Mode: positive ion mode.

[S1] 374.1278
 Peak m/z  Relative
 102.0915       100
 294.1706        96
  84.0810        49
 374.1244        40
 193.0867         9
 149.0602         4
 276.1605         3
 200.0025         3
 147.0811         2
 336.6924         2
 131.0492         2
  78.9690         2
Ion C16H24NO7S+, likely [M+H]+ of C16H23NO7S; structure open. Observed at 85 s. Energy setting: 30.
Structure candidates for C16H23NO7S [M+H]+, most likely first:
- O=C(CCCCc1ccc(O)c(OS(=O)(=O)O)c1)N1CCC(O)CC1 46%
- O=C(CCCCc1ccc(O)c(OS(=O)(=O)O)c1)N1CCCC(O)C1 (in silico) 3%
- not listed 51%

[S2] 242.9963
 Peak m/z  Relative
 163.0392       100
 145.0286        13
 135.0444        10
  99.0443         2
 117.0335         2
Best ion formula, uncertain: C9H7O6S+. Observed at 87 s. Energy setting: 30.

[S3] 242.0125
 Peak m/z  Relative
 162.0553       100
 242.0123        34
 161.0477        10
Ion C9H8NO5S+, likely [M+H]+ of C9H7NO5S; structure open. Observed at 85 s. Energy setting: 30.
Structure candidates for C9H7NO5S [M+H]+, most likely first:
- (8-hydroxyquinolin-5-yl) hydrogen sulfate, O=S(=O)(O)Oc1ccc(O)c2ncccc12 12%
- not listed 88%

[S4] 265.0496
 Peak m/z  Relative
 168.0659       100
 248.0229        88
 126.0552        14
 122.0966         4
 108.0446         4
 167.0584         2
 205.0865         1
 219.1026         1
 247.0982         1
Ion C8H13N2O6S+, likely [M+NH4]+ of C8H9NO6S; structure open. Likely class: Organic sulfuric acids and derivatives. Observed at 83 s. Energy setting: 30.
Structure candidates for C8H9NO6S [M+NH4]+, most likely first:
- (5-acetamido-2-hydroxyphenyl) hydrogen sulfate, CC(=O)Nc1ccc(O)c(OS(=O)(=O)O)c1 17%
- CC(=O)Nc1ccc(OS(=O)(=O)O)c(O)c1 (in silico) 11%
- 4-(acetylamino)-3-hydroxyphenyl hydrogen sulfate, CC(=O)Nc1ccc(OS(=O)(=O)O)cc1O 5%
- not listed 67%

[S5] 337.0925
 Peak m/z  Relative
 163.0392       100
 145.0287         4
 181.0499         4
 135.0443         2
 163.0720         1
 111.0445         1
Ion formula C16H17O8+; adduct and structure open. Likely class: Cinnamic acids and derivatives. Observed at 81 s. Energy setting: 30.

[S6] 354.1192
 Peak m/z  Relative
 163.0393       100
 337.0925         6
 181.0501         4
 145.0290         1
Ion C16H20NO8+, likely [M+NH4]+ of C16H16O8; structure open. Likely class: Cinnamic acids and derivatives. Observed at 81 s. Energy setting: 30.

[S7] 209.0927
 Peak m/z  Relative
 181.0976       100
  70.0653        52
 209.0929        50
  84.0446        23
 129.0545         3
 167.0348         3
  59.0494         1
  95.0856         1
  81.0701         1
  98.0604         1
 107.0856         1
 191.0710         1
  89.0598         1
Ion formula C10H13N2O3+; adduct and structure open. Observed at 81 s. Energy setting: 30.
Structure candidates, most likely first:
- 1,7-diazatricyclo[7.3.0.03,7]dodecane-2,6,8-trione, O=C1C2CCC(=O)N2C(=O)C2CCCN12 as [M+H]+ 21%
- Cyclo(Pro-Glu), O=C(O)CCC1NC(=O)C2CCCN2C1=O as [M+H-H2O]+ 10%
- PyroGlu-Pro, O=C1CCC(C(=O)N2CCCC2C(=O)O)N1 as [M+H-H2O]+ 6%
- not listed 63%

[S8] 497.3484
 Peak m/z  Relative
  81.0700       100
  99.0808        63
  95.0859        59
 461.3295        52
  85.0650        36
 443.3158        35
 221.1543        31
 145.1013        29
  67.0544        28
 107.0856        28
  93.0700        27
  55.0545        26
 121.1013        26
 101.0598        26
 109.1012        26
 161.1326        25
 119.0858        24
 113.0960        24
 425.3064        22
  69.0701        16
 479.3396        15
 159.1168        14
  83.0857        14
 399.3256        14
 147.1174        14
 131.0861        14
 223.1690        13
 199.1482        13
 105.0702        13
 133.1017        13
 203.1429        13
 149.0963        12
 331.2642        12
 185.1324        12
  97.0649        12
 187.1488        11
Best ion formula, uncertain: C28H49O7+. This ion alone may not settle the call. Observed at 91 s. Energy setting: 30.

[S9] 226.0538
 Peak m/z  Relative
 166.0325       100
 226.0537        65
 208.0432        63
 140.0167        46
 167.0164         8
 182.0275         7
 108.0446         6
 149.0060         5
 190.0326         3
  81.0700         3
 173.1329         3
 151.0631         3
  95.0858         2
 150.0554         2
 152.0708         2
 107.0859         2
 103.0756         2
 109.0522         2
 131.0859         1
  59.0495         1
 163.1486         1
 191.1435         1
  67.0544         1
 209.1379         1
Ion formula C10H12NO3S+; adduct and structure open. Observed at 80 s. Energy setting: 30.

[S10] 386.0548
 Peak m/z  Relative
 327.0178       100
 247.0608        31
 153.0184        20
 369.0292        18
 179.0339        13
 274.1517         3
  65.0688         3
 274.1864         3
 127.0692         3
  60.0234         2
Formula only (level 4): ion C15H16NO9S+; adduct uncertain. Observed at 83 s. Energy setting: 30.

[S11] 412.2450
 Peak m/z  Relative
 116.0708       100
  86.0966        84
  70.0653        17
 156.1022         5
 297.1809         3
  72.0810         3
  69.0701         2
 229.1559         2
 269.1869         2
Ion C20H34N3O6+, likely [M+H]+ of C20H33N3O6; structure open. Likely class: Carboxylic acids and derivatives. Observed at 88 s. Energy setting: 30.

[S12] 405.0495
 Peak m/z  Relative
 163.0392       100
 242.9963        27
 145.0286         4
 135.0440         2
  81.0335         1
Ion formula C15H17O11S+; adduct and structure open. This ion alone may not settle the call. Observed at 86 s. Energy setting: 30.

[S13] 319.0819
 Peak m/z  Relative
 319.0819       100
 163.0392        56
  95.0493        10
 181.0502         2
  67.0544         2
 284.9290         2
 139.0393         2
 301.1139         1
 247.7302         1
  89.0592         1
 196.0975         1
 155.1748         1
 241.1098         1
Ion formula C16H15O7+; adduct and structure open. Observed at 85 s. Energy setting: 30.
Structure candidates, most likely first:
- O=C(C=Cc1ccc(O)c(O)c1)OC1CC(C(=O)O)=CC2OC21 as [M+H]+ (in silico) 7%
- 3-Caffeoylquinic acid lactone, O=C(C=Cc1ccc(O)c(O)c1)OC1CC2(O)CC(OC2=O)C1O as [M+H-H2O]+ 6%
- Dattelic acid, O=C(C=Cc1ccc(O)c(O)c1)OC1CC(C(=O)O)=CC(O)C1O as [M+H-H2O]+ 6%
- O=C(C=Cc1ccc(O)c(O)c1)OC1CC2(O)CC(O)C1C(=O)O2 as [M+H-H2O]+ 4%
- not listed 77%

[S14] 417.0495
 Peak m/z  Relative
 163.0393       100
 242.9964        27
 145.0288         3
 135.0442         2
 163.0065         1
Ion formula C16H17O11S+; adduct and structure open. Observed at 80 s. Energy setting: 30.

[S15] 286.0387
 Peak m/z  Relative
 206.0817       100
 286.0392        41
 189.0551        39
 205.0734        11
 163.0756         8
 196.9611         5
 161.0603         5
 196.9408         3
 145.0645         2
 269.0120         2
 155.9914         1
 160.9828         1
Ion C11H12NO6S+; neutral C11H11NO6S, RDBE 7; structure open. Observed at 88 s. Energy setting: 30.

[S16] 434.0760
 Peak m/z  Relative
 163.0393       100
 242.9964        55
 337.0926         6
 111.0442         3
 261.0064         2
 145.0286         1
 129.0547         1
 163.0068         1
Ion formula C16H20NO11S+; adduct and structure open. Likely class: Cinnamic acids and derivatives. Observed at 89 s. Energy setting: 30.

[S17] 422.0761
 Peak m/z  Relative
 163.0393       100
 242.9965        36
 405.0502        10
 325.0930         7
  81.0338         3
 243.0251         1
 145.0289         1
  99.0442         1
Ion C15H20NO11S+, likely [M+NH4]+ of C15H16O11S; structure open. Observed at 84 s. Energy setting: 30.

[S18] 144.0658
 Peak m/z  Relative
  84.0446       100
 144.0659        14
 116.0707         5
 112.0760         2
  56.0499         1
Ion formula C6H10NO3+; adduct and structure open. Observed at 81 s. Energy setting: 30.
Structure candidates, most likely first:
- Methyl L-pyroglutamate, COC(=O)C1CCC(O)=N1 as [M+H]+ 45%
- methyl glutamate, COC(=O)C(N)CCC(=O)O as [M+H-H2O]+ 6%
- not listed 49%

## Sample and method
Sample origin: Homo sapiens
Instrument: Thermo Q Exactive Plus Orbitrap
Run details: method: HILIC, positive mode; time: time point 13; material: jejunum lumen supernatant; factor: Time point 13
Project: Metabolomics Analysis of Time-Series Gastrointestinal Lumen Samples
